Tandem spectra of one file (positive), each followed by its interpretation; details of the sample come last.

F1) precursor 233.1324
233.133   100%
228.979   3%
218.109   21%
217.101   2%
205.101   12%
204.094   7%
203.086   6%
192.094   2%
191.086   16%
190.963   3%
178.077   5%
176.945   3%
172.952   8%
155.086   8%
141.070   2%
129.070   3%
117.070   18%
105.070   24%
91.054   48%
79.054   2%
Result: Composition C18H17+; not identified further. Estimated probability 1.00. Eluted at 543 s.
Peaks:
  m/z 233.133 C18H17+ precursor
  m/z 218.109 C17H14+•
  m/z 217.101 C17H13+
  m/z 205.101 C16H13+
  m/z 204.094 C16H12+•
  m/z 203.086 C16H11+
  m/z 191.086 C15H11+
  m/z 155.086 C12H11+
  m/z 141.070 C11H9+
  m/z 129.070 C10H9+
  m/z 117.070 C9H9+
  m/z 105.070 C8H9+
  m/z 91.054 C7H7+
  m/z 79.054 C6H7+

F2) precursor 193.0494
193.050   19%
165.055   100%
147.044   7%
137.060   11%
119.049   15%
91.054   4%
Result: Composition C10H9O4+; not identified further. Estimated probability 1.00. Eluted at 554 s.
Peaks:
  m/z 193.050 C10H9O4+ precursor
  m/z 165.055 C9H9O3+
  m/z 147.044 C9H7O2+
  m/z 137.060 C8H9O2+
  m/z 119.049 C8H7O+
  m/z 91.054 C7H7+

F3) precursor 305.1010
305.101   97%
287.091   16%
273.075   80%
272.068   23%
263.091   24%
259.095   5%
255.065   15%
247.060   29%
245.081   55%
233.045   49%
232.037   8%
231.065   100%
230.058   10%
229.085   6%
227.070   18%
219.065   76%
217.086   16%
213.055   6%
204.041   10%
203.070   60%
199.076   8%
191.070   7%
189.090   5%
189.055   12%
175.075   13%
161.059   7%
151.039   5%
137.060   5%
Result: Tentative composition C16H17O6+. Estimated probability 0.86. Eluted at 555 s.
Peaks:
  m/z 305.101 C16H17O6+ precursor
  m/z 287.091 C16H15O5+
  m/z 273.075 C15H13O5+
  m/z 272.068 C15H12O5+•
  m/z 263.091 C14H15O5+
  m/z 255.065 C15H11O4+
  m/z 247.060 C13H11O5+
  m/z 245.081 C14H13O4+
  m/z 233.045 C12H9O5+
  m/z 231.065 C13H11O4+
  m/z 229.085 C14H13O3+
  m/z 227.070 C14H11O3+
  m/z 219.065 C12H11O4+
  m/z 217.086 C13H13O3+
  m/z 213.055 C13H9O3+
  m/z 203.070 C12H11O3+
  m/z 199.076 C13H11O2+
  m/z 191.070 C11H11O3+
  m/z 189.090 C12H13O2+
  m/z 189.055 C11H9O3+
  m/z 175.075 C11H11O2+
  m/z 161.059 C10H9O2+
  m/z 151.039 C8H7O3+
  m/z 137.060 C8H9O2+

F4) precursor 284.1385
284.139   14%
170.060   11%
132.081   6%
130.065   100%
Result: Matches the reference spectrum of cyclo(L-Trp-L-Pro). Formula C16H17N3O2, ion [M+H]+, structure O=C1NC(Cc2c[nH]c3ccccc23)C(=O)N2CCCC12. Eluted at 541 s.
Peaks:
  m/z 284.139 C16H18N3O2+ precursor
  m/z 170.060 C11H8NO+
  m/z 132.081 C9H10N+ (*Cc1c[nH]c2ccccc12)
  m/z 130.065 C9H8N+ indolylmethyl (quinolinium)

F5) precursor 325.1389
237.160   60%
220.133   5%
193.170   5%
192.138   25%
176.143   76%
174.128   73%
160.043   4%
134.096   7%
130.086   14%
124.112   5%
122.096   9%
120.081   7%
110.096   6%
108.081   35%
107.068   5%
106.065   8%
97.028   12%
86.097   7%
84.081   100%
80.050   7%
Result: Best formula C15H20N2O6 as [M+H]+; not identified further. Eluted at 534 s.
Peaks:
  m/z 237.160 C13H21N2O2+
  m/z 220.133 C13H18NO2+
  m/z 193.170 C12H21N2+
  m/z 192.138 C12H18NO+
  m/z 176.143 C12H18N+
  m/z 174.128 C12H16N+
  m/z 134.096 C9H12N+
  m/z 130.086 C6H12NO2+
  m/z 124.112 C8H14N+
  m/z 122.096 C8H12N+
  m/z 120.081 C8H10N+
  m/z 110.096 C7H12N+
  m/z 108.081 C7H10N+
  m/z 106.065 C7H8N+
  m/z 97.028 C5H5O2+
  m/z 86.097 C5H12N+
  m/z 84.081 C5H10N+
  m/z 80.050 C5H6N+

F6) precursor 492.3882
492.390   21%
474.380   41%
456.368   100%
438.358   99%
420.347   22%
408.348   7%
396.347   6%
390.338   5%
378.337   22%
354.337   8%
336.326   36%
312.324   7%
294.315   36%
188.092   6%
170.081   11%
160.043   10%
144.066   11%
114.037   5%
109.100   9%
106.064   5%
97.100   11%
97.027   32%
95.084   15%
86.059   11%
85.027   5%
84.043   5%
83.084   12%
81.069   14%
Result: Likely formula C26H53NO7 ([M+H]+, ion C26H54NO7+). Estimated probability 0.98. Eluted at 557 s.
Peaks:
  m/z 492.390 C26H54NO7+ precursor
  m/z 474.380 C26H52NO6+
  m/z 456.368 C26H50NO5+
  m/z 438.358 C26H48NO4+
  m/z 420.347 C26H46NO3+
  m/z 408.348 C25H46NO3+
  m/z 396.347 C24H46NO3+
  m/z 390.338 C25H44NO2+
  m/z 378.337 C24H44NO2+
  m/z 354.337 C22H44NO2+
  m/z 294.315 C20H40N+
  m/z 188.092 C8H14NO4+
  m/z 170.081 C8H12NO3+
  m/z 144.066 C6H10NO3+

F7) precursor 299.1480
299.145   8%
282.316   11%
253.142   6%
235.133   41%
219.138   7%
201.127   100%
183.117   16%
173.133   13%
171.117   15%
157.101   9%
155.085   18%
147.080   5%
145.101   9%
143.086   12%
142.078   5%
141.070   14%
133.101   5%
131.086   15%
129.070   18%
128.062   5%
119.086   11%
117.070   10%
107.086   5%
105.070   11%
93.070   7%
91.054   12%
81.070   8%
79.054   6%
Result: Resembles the [M+H]+ spectrum of a known compound (CC(C)(O)C1=CCC23COC(C2)C(O)(C(=O)O)CCC13, m/z 283.1540); the precursor differs by +O. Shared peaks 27, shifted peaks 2. So [M+H]+ of C15H22O6. Suggests an extra oxygen (hydroxylated or oxidized form). The link is tentative. Eluted at 556 s.
Peaks:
  m/z 235.133 C14H19O3+
  m/z 219.138 C14H19O2+
  m/z 201.127 C14H17O+
  m/z 183.117 C14H15+
  m/z 173.133 C13H17+
  m/z 171.117 C13H15+
  m/z 157.101 C12H13+
  m/z 155.085 C12H11+
  m/z 147.080 C10H11O+
  m/z 145.101 C11H13+
  m/z 143.086 C11H11+
  m/z 141.070 C11H9+
  m/z 133.101 C10H13+
  m/z 131.086 C10H11+
  m/z 129.070 C10H9+
  m/z 119.086 C9H11+
  m/z 117.070 C9H9+
  m/z 107.086 C8H11+
  m/z 105.070 C8H9+
  m/z 93.070 C7H9+
  m/z 91.054 C7H7+
  m/z 79.054 C6H7+

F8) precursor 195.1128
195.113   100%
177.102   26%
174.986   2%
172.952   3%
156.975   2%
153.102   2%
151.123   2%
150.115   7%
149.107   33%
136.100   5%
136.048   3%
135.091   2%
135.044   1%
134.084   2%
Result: Likely formula C10H14N2O2 ([M+H]+, ion C10H15N2O2+). Estimated probability 0.90. Eluted at 536 s.
Chance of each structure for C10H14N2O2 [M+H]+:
  Cc1nc(C)c(CCC(=O)O)nc1C (in silico) 14%
  something else 86%
Peaks:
  m/z 195.113 C10H15N2O2+ precursor
  m/z 177.102 C10H13N2O+
  m/z 153.102 C8H13N2O+
  m/z 151.123 C9H15N2+
  m/z 150.115 C9H14N2+•
  m/z 149.107 C9H13N2+
  m/z 136.100 C8H12N2+•
  m/z 135.091 C8H11N2+
  m/z 135.044 C8H7O2+

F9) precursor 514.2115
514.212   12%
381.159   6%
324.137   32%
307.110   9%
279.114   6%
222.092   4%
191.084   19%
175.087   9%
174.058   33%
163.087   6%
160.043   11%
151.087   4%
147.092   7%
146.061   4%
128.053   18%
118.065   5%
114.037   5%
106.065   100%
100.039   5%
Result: Likely formula C25H31N5O5S ([M+H]+, ion C25H32N5O5S+). Estimated probability 0.91. Eluted at 537 s.
Chance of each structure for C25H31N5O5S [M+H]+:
  CC1(C)SC(CNC(=O)C(NC(=O)CNC(=O)C(N)c2ccccc2)c2ccccc2)NC1C(=O)O (in silico) 11%
  something else 89%
Peaks:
  m/z 514.212 C25H32N5O5S+ precursor
  m/z 381.159 C17H25N4O4S+
  m/z 191.084 C7H15N2O2S+
  m/z 175.087 C10H11N2O+
  m/z 174.058 C7H12NO2S+
  m/z 163.087 C9H11N2O+
  m/z 160.043 C6H10NO2S+
  m/z 151.087 C8H11N2O+
  m/z 147.092 C9H11N2+
  m/z 146.061 C9H8NO+
  m/z 128.053 C6H10NS+
  m/z 118.065 C8H8N+
  m/z 114.037 C5H8NS+
  m/z 106.065 C7H8N+
  m/z 100.039 C4H6NO2+

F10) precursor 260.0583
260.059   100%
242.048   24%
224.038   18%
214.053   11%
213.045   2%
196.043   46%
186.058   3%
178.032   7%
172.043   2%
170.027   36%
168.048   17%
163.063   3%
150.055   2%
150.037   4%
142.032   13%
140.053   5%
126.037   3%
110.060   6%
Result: Composition C10H14NO5S+; not identified further. Estimated probability 0.92. Eluted at 552 s.
Peaks:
  m/z 260.059 C10H14NO5S+ precursor
  m/z 242.048 C10H12NO4S+
  m/z 224.038 C10H10NO3S+
  m/z 214.053 C9H12NO3S+
  m/z 196.043 C9H10NO2S+
  m/z 186.058 C8H12NO2S+
  m/z 178.032 C9H8NOS+
  m/z 172.043 C7H10NO2S+
  m/z 170.027 C7H8NO2S+
  m/z 168.048 C8H10NOS+
  m/z 150.055 C8H8NO2+
  m/z 150.037 C8H8NS+
  m/z 142.032 C6H8NOS+
  m/z 140.053 C7H10NS+
  m/z 126.037 C6H8NS+
  m/z 110.060 C6H8NO+

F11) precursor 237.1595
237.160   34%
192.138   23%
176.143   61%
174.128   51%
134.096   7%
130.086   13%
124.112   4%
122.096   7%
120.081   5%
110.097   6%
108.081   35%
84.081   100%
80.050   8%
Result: Composition C13H21N2O2+; not identified further. Estimated probability 1.00. May be an in-source fragment of F5. Eluted at 533 s.
Peaks:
  m/z 237.160 C13H21N2O2+ precursor
  m/z 192.138 C12H18NO+
  m/z 176.143 C12H18N+
  m/z 174.128 C12H16N+
  m/z 134.096 C9H12N+
  m/z 130.086 C6H12NO2+
  m/z 124.112 C8H14N+
  m/z 122.096 C8H12N+
  m/z 120.081 C8H10N+
  m/z 110.097 C7H12N+
  m/z 108.081 C7H10N+
  m/z 84.081 C5H10N+
  m/z 80.050 C5H6N+

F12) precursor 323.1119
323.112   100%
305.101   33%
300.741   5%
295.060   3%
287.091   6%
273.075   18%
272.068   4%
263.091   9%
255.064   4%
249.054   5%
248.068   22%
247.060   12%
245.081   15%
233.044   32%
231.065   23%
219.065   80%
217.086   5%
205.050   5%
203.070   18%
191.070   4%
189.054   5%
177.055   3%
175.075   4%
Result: Composition C16H19O7+; not identified further. Estimated probability 0.95. Eluted at 556 s.
Peaks:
  m/z 323.112 C16H19O7+ precursor
  m/z 305.101 C16H17O6+
  m/z 287.091 C16H15O5+
  m/z 273.075 C15H13O5+
  m/z 263.091 C14H15O5+
  m/z 248.068 C13H12O5+•
  m/z 247.060 C13H11O5+
  m/z 245.081 C14H13O4+
  m/z 233.044 C12H9O5+
  m/z 231.065 C13H11O4+
  m/z 219.065 C12H11O4+
  m/z 217.086 C13H13O3+
  m/z 205.050 C11H9O4+
  m/z 203.070 C12H11O3+
  m/z 191.070 C11H11O3+
  m/z 189.054 C11H9O3+
  m/z 177.055 C10H9O3+
  m/z 175.075 C11H11O2+

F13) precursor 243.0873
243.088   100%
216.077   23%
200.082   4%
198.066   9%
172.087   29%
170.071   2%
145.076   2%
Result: [M+H]+, C12H10N4O2, Cc1cc2nc3nc(O)nc(O)c3nc2cc1C, lumichrome [level 2]. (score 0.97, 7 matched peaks). Eluted at 547 s.
Peaks:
  m/z 243.088 C12H11N4O2+ precursor
  m/z 216.077 C11H10N3O2+
  m/z 200.082 C11H10N3O+
  m/z 198.066 C11H8N3O+
  m/z 172.087 C10H10N3+
  m/z 170.071 C10H8N3+
  m/z 145.076 C9H9N2+

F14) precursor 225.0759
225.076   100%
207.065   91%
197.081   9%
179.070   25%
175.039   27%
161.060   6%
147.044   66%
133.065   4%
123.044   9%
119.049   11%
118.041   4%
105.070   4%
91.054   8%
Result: Likely formula C11H12O5 ([M+H]+, ion C11H13O5+). Estimated probability 0.80. Eluted at 563 s.
Peaks:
  m/z 225.076 C11H13O5+ precursor
  m/z 207.065 C11H11O4+
  m/z 197.081 C10H13O4+
  m/z 179.070 C10H11O3+
  m/z 175.039 C10H7O3+
  m/z 161.060 C10H9O2+
  m/z 147.044 C9H7O2+
  m/z 133.065 C9H9O+
  m/z 123.044 C7H7O2+
  m/z 119.049 C8H7O+
  m/z 105.070 C8H9+
  m/z 91.054 C7H7+

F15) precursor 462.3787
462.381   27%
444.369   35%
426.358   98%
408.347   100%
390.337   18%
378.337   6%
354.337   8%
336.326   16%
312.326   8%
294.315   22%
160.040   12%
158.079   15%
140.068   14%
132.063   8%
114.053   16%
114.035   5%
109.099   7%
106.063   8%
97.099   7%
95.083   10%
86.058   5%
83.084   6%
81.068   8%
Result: Composition C25H52NO6+; not identified further. Estimated probability 0.95. Eluted at 564 s.
Peaks:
  m/z 462.381 C25H52NO6+ precursor
  m/z 444.369 C25H50NO5+
  m/z 426.358 C25H48NO4+
  m/z 408.347 C25H46NO3+
  m/z 390.337 C25H44NO2+
  m/z 378.337 C24H44NO2+
  m/z 354.337 C22H44NO2+
  m/z 336.326 C22H42NO+
  m/z 312.326 C20H42NO+
  m/z 294.315 C20H40N+

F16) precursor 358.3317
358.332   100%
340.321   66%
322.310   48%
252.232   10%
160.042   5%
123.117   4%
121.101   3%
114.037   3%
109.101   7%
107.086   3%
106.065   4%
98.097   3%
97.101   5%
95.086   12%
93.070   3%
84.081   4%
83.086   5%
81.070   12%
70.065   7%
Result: Likely formula C21H43NO3 ([M+H]+, ion C21H44NO3+). Estimated probability 0.82. Eluted at 565 s.
Peaks:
  m/z 358.332 C21H44NO3+ precursor
  m/z 340.321 C21H42NO2+
  m/z 322.310 C21H40NO+
  m/z 123.117 C9H15+
  m/z 121.101 C9H13+
  m/z 109.101 C8H13+
  m/z 107.086 C8H11+
  m/z 106.065 C7H8N+
  m/z 98.097 C6H12N+
  m/z 97.101 C7H13+
  m/z 95.086 C7H11+
  m/z 93.070 C7H9+
  m/z 84.081 C5H10N+
  m/z 83.086 C6H11+
  m/z 81.070 C6H9+
  m/z 70.065 C4H8N+

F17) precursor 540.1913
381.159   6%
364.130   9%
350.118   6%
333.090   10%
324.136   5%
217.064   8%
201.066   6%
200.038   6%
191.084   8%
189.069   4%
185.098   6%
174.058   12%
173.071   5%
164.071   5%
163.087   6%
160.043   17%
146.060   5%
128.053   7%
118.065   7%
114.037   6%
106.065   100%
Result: Likely formula C26H29N5O6S ([M+H]+, ion C26H30N5O6S+). Estimated probability 0.93. Eluted at 535 s.
Peaks:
  m/z 200.038 C8H10NO3S+
  m/z 174.058 C7H12NO2S+
  m/z 173.071 C10H9N2O+
  m/z 164.071 C9H10NO2+
  m/z 163.087 C9H11N2O+
  m/z 160.043 C6H10NO2S+
  m/z 146.060 C9H8NO+
  m/z 128.053 C6H10NS+
  m/z 118.065 C8H8N+
  m/z 114.037 C5H8NS+
  m/z 106.065 C7H8N+

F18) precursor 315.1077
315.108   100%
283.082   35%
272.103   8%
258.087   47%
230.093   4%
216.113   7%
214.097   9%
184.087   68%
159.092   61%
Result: Likely formula C15H14N4O4 ([M+H]+, ion C15H15N4O4+). Estimated probability 0.97. Eluted at 538 s.
Peaks:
  m/z 315.108 C15H15N4O4+ precursor
  m/z 283.082 C14H11N4O3+
  m/z 272.103 C14H14N3O3+
  m/z 258.087 C13H12N3O3+
  m/z 230.093 C12H12N3O2+
  m/z 216.113 C12H14N3O+
  m/z 214.097 C12H12N3O+
  m/z 184.087 C11H10N3+
  m/z 159.092 C10H11N2+

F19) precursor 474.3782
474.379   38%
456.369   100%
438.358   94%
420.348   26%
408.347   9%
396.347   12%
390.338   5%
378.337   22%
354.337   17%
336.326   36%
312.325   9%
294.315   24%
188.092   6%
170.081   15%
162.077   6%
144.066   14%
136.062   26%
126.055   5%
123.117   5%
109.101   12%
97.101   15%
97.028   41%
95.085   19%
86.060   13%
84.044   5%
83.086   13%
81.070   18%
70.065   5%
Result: Composition C26H52NO6+; not identified further. Estimated probability 1.00. Eluted at 558 s.
Peaks:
  m/z 474.379 C26H52NO6+ precursor
  m/z 456.369 C26H50NO5+
  m/z 438.358 C26H48NO4+
  m/z 420.348 C26H46NO3+
  m/z 408.347 C25H46NO3+
  m/z 396.347 C24H46NO3+
  m/z 390.338 C25H44NO2+
  m/z 378.337 C24H44NO2+
  m/z 354.337 C22H44NO2+
  m/z 336.326 C22H42NO+
  m/z 312.325 C20H42NO+
  m/z 294.315 C20H40N+
  m/z 188.092 C8H14NO4+
  m/z 170.081 C8H12NO3+
  m/z 162.077 C6H12NO4+
  m/z 144.066 C6H10NO3+
  m/z 126.055 C6H8NO2+
  m/z 123.117 C9H15+
  m/z 109.101 C8H13+
  m/z 97.101 C7H13+
  m/z 97.028 C5H5O2+
  m/z 95.085 C7H11+
  m/z 86.060 C4H8NO+
  m/z 84.044 C4H6NO+
  m/z 83.086 C6H11+
  m/z 81.070 C6H9+
  m/z 70.065 C4H8N+

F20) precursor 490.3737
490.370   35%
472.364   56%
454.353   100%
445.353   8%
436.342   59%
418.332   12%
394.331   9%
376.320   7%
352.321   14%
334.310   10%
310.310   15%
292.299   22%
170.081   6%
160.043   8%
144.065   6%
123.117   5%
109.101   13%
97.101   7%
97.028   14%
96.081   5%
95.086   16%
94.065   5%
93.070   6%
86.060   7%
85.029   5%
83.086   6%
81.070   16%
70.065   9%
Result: Likely formula C26H51NO7 ([M+H]+, ion C26H52NO7+). Estimated probability 0.80. Eluted at 560 s.
Peaks:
  m/z 490.370 C26H52NO7+ precursor
  m/z 472.364 C26H50NO6+
  m/z 454.353 C26H48NO5+
  m/z 445.353 C25H49O6+
  m/z 436.342 C26H46NO4+
  m/z 418.332 C26H44NO3+
  m/z 394.331 C24H44NO3+
  m/z 376.320 C24H42NO2+
  m/z 352.321 C22H42NO2+
  m/z 310.310 C20H40NO+
  m/z 292.299 C20H38N+
  m/z 170.081 C8H12NO3+
  m/z 144.065 C6H10NO3+
  m/z 123.117 C9H15+
  m/z 109.101 C8H13+
  m/z 97.101 C7H13+
  m/z 97.028 C5H5O2+
  m/z 96.081 C6H10N+
  m/z 95.086 C7H11+
  m/z 94.065 C6H8N+
  m/z 93.070 C7H9+
  m/z 86.060 C4H8NO+
  m/z 85.029 C4H5O2+
  m/z 83.086 C6H11+
  m/z 81.070 C6H9+
  m/z 70.065 C4H8N+

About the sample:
Organism or sample type: Penicillium
MS platform: Q Exactive
Study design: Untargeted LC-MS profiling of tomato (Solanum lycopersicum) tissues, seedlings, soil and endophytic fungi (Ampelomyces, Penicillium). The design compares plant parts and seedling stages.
Material: fungal Mycelia
Extract: methanol-water (1:1)
Time: 1 month
Method: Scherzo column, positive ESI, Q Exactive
Project: Tomato Endophyte Positive Mode
Tags: Tomato, Endophyte
Accession: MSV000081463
